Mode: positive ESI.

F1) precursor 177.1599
56.965,3|58.066,5 C3H8N+|70.065,4 C4H8N+|72.081,100 C4H10N+|116.107,87 C6H14NO+ (C2H7NO lost)|131.002,4|132.102,2|149.012,10|177.160,29 precursor
Call: Ion C8H21N2O2+, likely [M+H]+ of C8H20N2O2; structure open. Retention time: 0.2 min.

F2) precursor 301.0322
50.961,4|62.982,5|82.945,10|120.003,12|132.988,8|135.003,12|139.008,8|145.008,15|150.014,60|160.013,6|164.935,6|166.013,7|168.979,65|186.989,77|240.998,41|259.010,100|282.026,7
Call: Not annotated. Retention time: 0.3 min.

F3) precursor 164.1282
58.066,5 C3H8N+|62.982,3|72.081,2 C4H10N+ (C3H8O3 lost)|84.960,1|88.075,1 C4H10NO+ (C3H8O2 lost)|102.091,12 C5H12NO+ (C2H6O2 lost)|118.086,1|120.003,4|120.102,18 C5H14NO2+ (C2H4O lost)|146.118,1 C7H16NO2+ (H2O lost)|164.128,100 precursor
Call: The ion is C7H18NO3+. Retention time: 0.3 min.

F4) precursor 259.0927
61.040,3|70.066,3|84.045,100 C4H6NO+|84.081,3|95.049,4 C6H7O+|102.055,7 C4H8NO2+|114.128,6|128.143,54|130.050,92 C5H8NO3+|148.061,15 C5H10NO4+|163.075,4|181.040,4|195.076,3|214.217,14|221.121,4|241.082,17 C10H13N2O5+ (H2O lost)
Call: The ion is C10H15N2O6+. Retention time: 0.4 min.

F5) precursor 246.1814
55.082,3|61.093,4|69.070,4|70.066,100 C4H8N+|71.049,4|72.081,12 C4H10N+|84.081,5 C5H10N+|86.097,52 C5H12N+|95.888,4|99.044,4 C5H7O2+|115.087,70 C5H11N2O+|128.070,5 C6H10NO2+|129.102,9 C6H13N2O+|131.058,10|132.102,5 C6H14NO2+|158.832,5|173.013,5|182.118,9 C10H16NO2+ (CH8N2O lost)|200.128,45 C10H18NO3+ (CH6N2 lost)|218.140,5|228.123,10|229.155,31 C11H21N2O3+ (NH3 lost)|246.182,11 precursor
Call: Ion C11H24N3O3+, likely [M+H]+ of C11H23N3O3; structure open. Retention time: 0.4 min.
Ranked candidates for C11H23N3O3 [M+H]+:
- 2-[[(2R)-2,5-diaminopentanoyl]amino]-4-methylpentanoic acid, CC(C)CC(NC(=O)C(N)CCCN)C(=O)O (in silico) 0.12
- 2-[[(2S)-2,5-diaminopentanoyl]amino]-3-methylpentanoic acid, CCC(C)C(NC(=O)C(N)CCCN)C(=O)O (in silico) 0.07
- none of these 0.81

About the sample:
Organism or sample type: Homo sapiens
Acquired on: Q Exactive
Material: skin swab
Data set: Pharm vs Control Skin study
Repository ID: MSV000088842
